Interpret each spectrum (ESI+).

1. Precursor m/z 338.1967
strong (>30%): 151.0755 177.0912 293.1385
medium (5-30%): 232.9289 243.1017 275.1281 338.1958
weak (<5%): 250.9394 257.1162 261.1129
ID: Ion formula C18H28NO5+; adduct and structure open. (p = 0.97). Retention time: 17.4 min.
Annotated peaks: 338.1958 C18H28NO5+ precursor; 293.1385 C16H21O5+ (C2H7N lost); 275.1281 C16H19O4+ (C2H9NO lost); 243.1017 C15H15O3+ (C3H13NO2 lost); 177.0912 C11H13O2+; 151.0755 C9H11O2+

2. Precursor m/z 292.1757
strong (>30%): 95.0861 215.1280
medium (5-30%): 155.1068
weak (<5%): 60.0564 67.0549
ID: C13H26NO6+; most likely C13H22O6 as [M+NH4]+. No structure assigned. Likely class: Carboxylic acids and derivatives. (p = 1.00). Retention time: 18.1 min.
Annotated peaks: 215.1280 C11H19O4+ (C2H7NO2 lost); 155.1068 C9H15O2+; 95.0861 C7H11+

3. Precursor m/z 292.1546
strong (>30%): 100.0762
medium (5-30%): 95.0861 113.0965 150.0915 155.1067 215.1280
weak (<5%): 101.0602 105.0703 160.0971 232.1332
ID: Ion formula C16H22NO4+; adduct and structure open. (p = 0.98). Retention time: 19.1 min.
Annotated peaks: 232.1332 C14H18NO2+ (C2H4O2 lost); 215.1280 C11H19O4+ (C5H3N lost); 155.1067 C9H15O2+; 150.0915 C9H12NO+; 113.0965 C7H13O+; 105.0703 C8H9+; 101.0602 C5H9O2+; 100.0762 C5H10NO+; 95.0861 C7H11+

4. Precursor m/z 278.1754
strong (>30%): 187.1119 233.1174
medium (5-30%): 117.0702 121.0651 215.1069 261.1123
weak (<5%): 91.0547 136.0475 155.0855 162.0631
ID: Ion formula C16H24NO3+; adduct and structure open. (p = 0.99). Retention time: 20.0 min.
Annotated peaks: 233.1174 C14H17O3+ (C2H7N lost); 215.1069 C14H15O2+ (C2H9NO lost); 187.1119 C13H15O+ (C3H9NO2 lost); 121.0651 C8H9O+; 117.0702 C9H9+

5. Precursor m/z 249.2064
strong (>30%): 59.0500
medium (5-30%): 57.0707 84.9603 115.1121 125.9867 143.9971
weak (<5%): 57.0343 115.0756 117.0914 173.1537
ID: Ion formula C13H29O4+; adduct and structure open. Likely class: Organooxygen compounds. (p = 1.00). Retention time: 18.3 min.
Annotated peaks: 115.1121 C7H15O+; 115.0756 C6H11O2+; 59.0500 C3H7O+; 57.0707 C4H9+

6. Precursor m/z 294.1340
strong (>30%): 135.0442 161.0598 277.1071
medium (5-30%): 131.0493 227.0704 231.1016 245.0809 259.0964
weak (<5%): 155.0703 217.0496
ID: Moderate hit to 7,8-dihydromethysticin, O1COc2cc(CCC3CC(OC)=CC(=O)O3)ccc21; C15H16O5 as [M+NH4]+. The formula is firmer than the structure. Retention time: 19.4 min.
Annotated peaks: 277.1071 C15H17O5+ (NH3 lost); 259.0964 C15H15O4+ (H2O + NH3 lost); 245.0809 C14H13O4+ (CH7NO lost); 231.1016 C14H15O3+ (CH5NO2 lost); 227.0704 C14H11O3+ (CH9NO2 lost); 217.0496 C12H9O4+ (C3H11NO lost); 161.0598 C10H9O2+; 155.0703 C8H11O3+; 135.0442 C8H7O2+; 131.0493 C9H7O+

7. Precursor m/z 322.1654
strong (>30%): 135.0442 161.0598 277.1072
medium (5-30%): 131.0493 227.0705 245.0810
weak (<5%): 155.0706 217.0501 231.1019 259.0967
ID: Ion formula C17H24NO5+; adduct and structure open. (p = 0.99). Retention time: 19.4 min.
Annotated peaks: 277.1072 C15H17O5+ (C2H7N lost); 259.0967 C15H15O4+ (C2H9NO lost); 245.0810 C14H13O4+ (C3H11NO lost); 227.0705 C14H11O3+ (C3H13NO2 lost); 161.0598 C10H9O2+; 135.0442 C8H7O2+; 131.0493 C9H7O+

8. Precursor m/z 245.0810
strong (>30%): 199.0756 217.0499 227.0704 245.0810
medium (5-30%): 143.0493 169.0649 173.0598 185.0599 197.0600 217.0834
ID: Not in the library, but it fragments like (R)Semixanthomegnin (COC1=CC(=O)c2c(cc3c(c2O)C(=O)OC(C)C3)C1=O) offset by -43.9898 = -CO2. That gives C14H12O4 ([M+H]+). The link is tentative. Retention time: 19.5 min.
Annotated peaks: 245.0810 C14H13O4+ precursor; 227.0704 C14H11O3+ (H2O lost); 199.0756 C13H11O2+ (CH2O2 lost); 197.0600 C13H9O2+ (CH4O2 lost); 169.0649 C12H9O+ (C2H4O3 lost); 143.0493 C10H7O+

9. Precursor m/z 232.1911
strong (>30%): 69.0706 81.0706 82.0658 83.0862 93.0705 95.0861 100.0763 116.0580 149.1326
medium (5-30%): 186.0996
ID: Ion formula C12H26NO3+; adduct and structure open. (p = 0.99). Retention time: 17.8 min.
Annotated peaks: 149.1326 C11H17+ (CH9NO3 lost); 100.0763 C5H10NO+; 95.0861 C7H11+; 93.0705 C7H9+; 83.0862 C6H11+; 82.0658 C5H8N+; 81.0706 C6H9+; 69.0706 C5H9+

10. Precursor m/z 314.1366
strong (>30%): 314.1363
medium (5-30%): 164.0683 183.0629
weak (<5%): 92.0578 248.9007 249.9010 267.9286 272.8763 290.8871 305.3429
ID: Ion formula C16H21NNaO4+; adduct and structure open. Another ion of the same compound would help confirm this. (p = 0.96). Retention time: 19.1 min.
Annotated peaks: 314.1363 C16H21NNaO4+ precursor; 183.0629 C7H12NaO4+; 164.0683 C7H11NNaO2+

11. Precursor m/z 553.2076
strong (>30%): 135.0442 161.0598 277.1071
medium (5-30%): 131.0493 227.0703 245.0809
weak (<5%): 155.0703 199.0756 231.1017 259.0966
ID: Ion formula C30H33O10+; adduct and structure open. Likely class: Kavalactones. (p = 1.00). Retention time: 19.4 min.
Annotated peaks: 277.1071 C15H17O5+; 259.0966 C15H15O4+; 245.0809 C14H13O4+; 227.0703 C14H11O3+; 161.0598 C10H9O2+; 135.0442 C8H7O2+; 131.0493 C9H7O+

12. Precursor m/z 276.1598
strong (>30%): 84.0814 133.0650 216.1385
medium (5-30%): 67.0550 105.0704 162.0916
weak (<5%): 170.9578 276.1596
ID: Ion formula C16H22NO3+; adduct and structure open. (p = 0.99). Retention time: 17.6 min.
Annotated peaks: 276.1596 C16H22NO3+ precursor; 216.1385 C14H18NO+ (C2H4O2 lost); 162.0916 C10H12NO+; 133.0650 C9H9O+; 105.0704 C8H9+; 84.0814 C5H10N+; 67.0550 C5H7+

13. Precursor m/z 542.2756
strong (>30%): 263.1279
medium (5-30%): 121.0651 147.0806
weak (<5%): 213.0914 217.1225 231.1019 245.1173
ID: Tentative composition C30H40NO8+. (p = 0.73). Retention time: 19.8 min.
Annotated peaks: 263.1279 C15H19O4+; 245.1173 C15H17O3+; 217.1225 C14H17O2+; 147.0806 C10H11O+; 121.0651 C8H9O+

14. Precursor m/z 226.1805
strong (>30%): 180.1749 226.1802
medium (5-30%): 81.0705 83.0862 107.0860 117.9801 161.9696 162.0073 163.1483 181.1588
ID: Ion formula C13H24NO2+; adduct and structure open. (p = 1.00). Retention time: 17.7 min.
Annotated peaks: 226.1802 C13H24NO2+ precursor; 181.1588 C12H21O+ (CH3NO lost); 180.1749 C12H22N+ (CH2O2 lost); 163.1483 C12H19+ (CH5NO2 lost); 107.0860 C8H11+; 83.0862 C6H11+; 81.0705 C6H9+
Candidates, with the chance of each: 13-amino-13-oxotridecanoic acid, NC(=O)CCCCCCCCCCCC(=O)O as [M+H-H2O]+ (in silico) (9%); azacyclotetradecane-2,14-dione, O=C1CCCCCCCCCCCC(=O)N1 as [M+H]+ (5%); none of these (86%)

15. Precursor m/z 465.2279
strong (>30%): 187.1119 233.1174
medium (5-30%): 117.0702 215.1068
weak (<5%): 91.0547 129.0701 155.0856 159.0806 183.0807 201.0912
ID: Ion formula C28H33O6+; adduct and structure open. (p = 0.99). Retention time: 20.0 min.
Annotated peaks: 233.1174 C14H17O3+; 215.1068 C14H15O2+; 187.1119 C13H15O+; 155.0856 C12H11+; 117.0702 C9H9+; 91.0547 C7H7+

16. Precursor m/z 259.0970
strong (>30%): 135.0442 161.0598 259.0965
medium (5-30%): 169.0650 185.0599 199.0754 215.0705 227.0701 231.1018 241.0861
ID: Level 3: related to the [M+H-H2O]+ ion of Dihydrokavain, COC1=CC(=O)OC(CCc2ccccc2)C1, with +CO2 (+43.9898 Da). That gives C15H15O4+. Reads as a carboxyl group added. The link is tentative. Retention time: 19.5 min.
Annotated peaks: 259.0965 C15H15O4+ precursor; 241.0861 C15H13O3+ (H2O lost); 231.1018 C14H15O3+ (CO lost); 227.0701 C14H11O3+ (CH4O lost); 215.0705 C13H11O3+ (C2H4O lost); 199.0754 C13H11O2+ (C2H4O2 lost); 185.0599 C12H9O2+ (C3H6O2 lost); 161.0598 C10H9O2+ (C5H6O2 lost); 135.0442 C8H7O2+

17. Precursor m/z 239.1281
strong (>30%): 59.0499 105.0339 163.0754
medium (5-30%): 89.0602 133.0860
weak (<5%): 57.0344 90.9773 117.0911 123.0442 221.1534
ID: C13H19O4+; most likely C13H18O4 as [M+H]+. No structure assigned. (p = 0.97). Retention time: 17.6 min.
Annotated peaks: 163.0754 C10H11O2+ (C3H8O2 lost); 133.0860 C6H13O3+; 117.0911 C6H13O2+; 105.0339 C7H5O+; 89.0602 C4H9O2+; 59.0499 C3H7O+
Candidates for C13H18O4 [M+H]+, with the chance of each: 2-[2-(2-methoxyethoxy)ethoxy]-1-phenylethanone, COCCOCCOCC(=O)c1ccccc1 (14%); 1-(2-hydroxypropoxy)propan-2-yl benzoate, CC(O)COCC(C)OC(=O)c1ccccc1 (9%); none of these (77%)

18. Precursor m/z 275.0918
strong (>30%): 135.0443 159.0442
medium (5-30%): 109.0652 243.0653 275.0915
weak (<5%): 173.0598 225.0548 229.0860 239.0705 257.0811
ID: Formula C15H14O5, ion [M+H]+. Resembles methysticin (COC1=CC(=O)OC(C=Cc2ccc3c(c2)OCO3)C1) but not peak for peak; possibly an isomer. Retention time: 19.5 min.
Annotated peaks: 275.0915 C15H15O5+ precursor; 257.0811 C15H13O4+ (H2O lost); 243.0653 C14H11O4+ (CH4O lost); 239.0705 C15H11O3+ (2 H2O lost); 229.0860 C14H13O3+ (CH2O2 lost); 225.0548 C14H9O3+ (CH6O2 lost); 173.0598 C11H9O2+; 159.0442 C10H7O2+; 135.0443 C8H7O2+; 109.0652 C7H9O+

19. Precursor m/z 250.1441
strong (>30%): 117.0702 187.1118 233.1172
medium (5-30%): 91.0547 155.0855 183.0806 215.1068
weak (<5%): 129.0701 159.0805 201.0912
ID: Ion formula C14H20NO3+; adduct and structure open. Likely class: Kavalactones. (p = 1.00). Retention time: 20.0 min.
Annotated peaks: 233.1172 C14H17O3+ (NH3 lost); 215.1068 C14H15O2+ (H2O + NH3 lost); 187.1118 C13H15O+ (CH5NO2 lost); 183.0806 C13H11O+ (CH9NO2 lost); 155.0855 C12H11+ (C2H9NO3 lost); 117.0702 C9H9+; 91.0547 C7H7+

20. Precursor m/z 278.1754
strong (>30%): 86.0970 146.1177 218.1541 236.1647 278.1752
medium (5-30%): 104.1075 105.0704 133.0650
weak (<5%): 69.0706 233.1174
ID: C16H24NO3+; most likely C16H23NO3 as [M+H]+. No structure assigned. (p = 0.95). Retention time: 17.8 min.
Annotated peaks: 278.1752 C16H24NO3+ precursor; 236.1647 C14H22NO2+ (C2H2O lost); 218.1541 C14H20NO+ (C2H4O2 lost); 146.1177 C7H16NO2+; 133.0650 C9H9O+; 105.0704 C8H9+; 104.1075 C5H14NO+; 86.0970 C5H12N+; 69.0706 C5H9+
Candidates for C16H23NO3 [M+H]+, with the chance of each: CC(=O)OCCCCCNC(=O)CCc1ccccc1 (in silico) (18%); none of these (82%)

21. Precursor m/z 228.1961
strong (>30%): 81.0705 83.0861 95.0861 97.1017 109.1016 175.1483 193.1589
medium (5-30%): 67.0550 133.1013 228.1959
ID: Ion formula C13H26NO2+; adduct and structure open. (p = 1.00). Retention time: 19.5 min.
Annotated peaks: 228.1959 C13H26NO2+ precursor; 193.1589 C13H21O+ (H2O + NH3 lost); 175.1483 C13H19+ (2 H2O + NH3 lost); 133.1013 C10H13+ (C3H13NO2 lost); 109.1016 C8H13+; 97.1017 C7H13+; 95.0861 C7H11+; 83.0861 C6H11+; 81.0705 C6H9+; 67.0550 C5H7+

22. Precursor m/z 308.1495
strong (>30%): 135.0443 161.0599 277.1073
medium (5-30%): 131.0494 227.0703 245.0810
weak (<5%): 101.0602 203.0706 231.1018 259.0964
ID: Tentative composition C16H22NO5+. (p = 0.83). Retention time: 19.5 min.
Annotated peaks: 277.1073 C15H17O5+ (CH5N lost); 259.0964 C15H15O4+ (CH7NO lost); 245.0810 C14H13O4+ (C2H9NO lost); 231.1018 C14H15O3+ (C2H7NO2 lost); 227.0703 C14H11O3+ (C2H11NO2 lost); 161.0599 C10H9O2+; 135.0443 C8H7O2+; 131.0494 C9H7O+

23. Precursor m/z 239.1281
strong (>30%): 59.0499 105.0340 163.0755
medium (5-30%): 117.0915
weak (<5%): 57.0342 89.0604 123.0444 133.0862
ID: C13H19O4+; most likely C13H18O4 as [M+H]+. No structure assigned. (p = 0.98). Retention time: 17.1 min.
Annotated peaks: 163.0755 C10H11O2+ (C3H8O2 lost); 117.0915 C6H13O2+; 105.0340 C7H5O+; 59.0499 C3H7O+
Candidates for C13H18O4 [M+H]+, with the chance of each: 2-[2-(2-methoxyethoxy)ethoxy]-1-phenylethanone, COCCOCCOCC(=O)c1ccccc1 (14%); 1-(2-hydroxypropoxy)propan-2-yl benzoate, CC(O)COCC(C)OC(=O)c1ccccc1 (9%); none of these (77%)

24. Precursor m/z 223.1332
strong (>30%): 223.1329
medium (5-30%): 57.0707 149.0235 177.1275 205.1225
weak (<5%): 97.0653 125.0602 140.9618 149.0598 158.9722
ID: C13H19O3+; most likely C13H18O3 as [M+H]+. No structure assigned. (p = 0.92). Retention time: 18.6 min.
Annotated peaks: 223.1329 C13H19O3+ precursor; 205.1225 C13H17O2+ (H2O lost); 177.1275 C12H17O+ (CH2O2 lost); 149.0598 C9H9O2+ (C4H10O lost); 125.0602 C7H9O2+ (C6H10O lost); 97.0653 C6H9O+; 57.0707 C4H9+

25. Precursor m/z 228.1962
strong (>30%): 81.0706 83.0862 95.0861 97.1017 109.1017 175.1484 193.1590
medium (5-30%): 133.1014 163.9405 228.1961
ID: Ion formula C13H26NO2+; adduct and structure open. Likely class: Fatty Acyls. (p = 1.00). Retention time: 19.9 min.
Annotated peaks: 228.1961 C13H26NO2+ precursor; 193.1590 C13H21O+ (H2O + NH3 lost); 175.1484 C13H19+ (2 H2O + NH3 lost); 133.1014 C10H13+ (C3H13NO2 lost); 109.1017 C8H13+; 97.1017 C7H13+; 95.0861 C7H11+; 83.0862 C6H11+; 81.0706 C6H9+

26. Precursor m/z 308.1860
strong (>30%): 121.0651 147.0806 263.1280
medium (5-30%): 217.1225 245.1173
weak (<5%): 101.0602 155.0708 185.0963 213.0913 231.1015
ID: Ion formula C17H26NO4+; adduct and structure open. (p = 0.95). Retention time: 19.8 min.
Annotated peaks: 263.1280 C15H19O4+ (C2H7N lost); 245.1173 C15H17O3+ (C2H9NO lost); 217.1225 C14H17O2+ (C3H9NO2 lost); 147.0806 C10H11O+; 121.0651 C8H9O+

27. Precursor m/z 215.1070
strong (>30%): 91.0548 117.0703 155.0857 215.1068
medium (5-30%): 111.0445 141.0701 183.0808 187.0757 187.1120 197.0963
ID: Ion formula C14H15O2+; adduct and structure open. Likely class: Kavalactones. (p = 1.00). Retention time: 20.0 min.
Annotated peaks: 215.1068 C14H15O2+ precursor; 197.0963 C14H13O+ (H2O lost); 187.1120 C13H15O+ (CO lost); 187.0757 C12H11O2+ (C2H4 lost); 183.0808 C13H11O+ (CH4O lost); 155.0857 C12H11+ (C2H4O2 lost); 141.0701 C11H9+ (C3H6O2 lost); 117.0703 C9H9+ (C5H6O2 lost); 111.0445 C6H7O2+; 91.0548 C7H7+

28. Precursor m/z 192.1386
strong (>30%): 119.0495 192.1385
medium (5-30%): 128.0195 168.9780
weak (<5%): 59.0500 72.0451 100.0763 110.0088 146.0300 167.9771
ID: Ion formula C12H18NO+; adduct and structure open. Likely class: Benzene and substituted derivatives. (p = 1.00). Retention time: 17.5 min.
Annotated peaks: 192.1385 C12H18NO+ precursor; 119.0495 C8H7O+ (C4H11N lost); 100.0763 C5H10NO+ (C7H8 lost)

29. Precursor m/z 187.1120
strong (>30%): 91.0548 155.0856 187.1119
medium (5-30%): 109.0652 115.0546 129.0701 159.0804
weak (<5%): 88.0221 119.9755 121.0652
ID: Ion formula C13H15O+; adduct and structure open. May be an in-source fragment. (p = 0.99). Retention time: 20.0 min.
Annotated peaks: 187.1119 C13H15O+ precursor; 159.0804 C11H11O+ (C2H4 lost); 155.0856 C12H11+ (CH4O lost); 129.0701 C10H9+ (C3H6O lost); 121.0652 C8H9O+ (C5H6 lost); 115.0546 C9H7+ (C4H8O lost); 109.0652 C7H9O+ (C6H6 lost); 91.0548 C7H7+ (C6H8O lost)

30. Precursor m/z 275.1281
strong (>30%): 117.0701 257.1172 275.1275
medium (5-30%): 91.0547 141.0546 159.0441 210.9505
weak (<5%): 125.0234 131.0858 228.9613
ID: C16H19O4+; most likely C16H18O4 as [M+H]+. No structure assigned. Likely class: Pyrans. (p = 1.00). Retention time: 17.6 min.
Annotated peaks: 275.1275 C16H19O4+ precursor; 257.1172 C16H17O3+ (H2O lost); 159.0441 C10H7O2+; 141.0546 C7H9O3+; 117.0701 C9H9+; 91.0547 C7H7+
Candidates for C16H18O4 [M+H]+, with the chance of each: 6-(2-hydroxy-4-phenylbutyl)-4-methoxypyran-2-one, COc1cc(CC(O)CCc2ccccc2)oc(=O)c1 (45%); O=c1cc(O)oc(CC(O)CCCc2ccccc2)c1 (in silico) (3%); none of these (52%)

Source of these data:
Organism: Piper methysticum
Acquired on: Q Exactive
Material: stem
Strain: Issa
Dataset: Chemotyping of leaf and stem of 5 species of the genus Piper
Tags: piper
Repository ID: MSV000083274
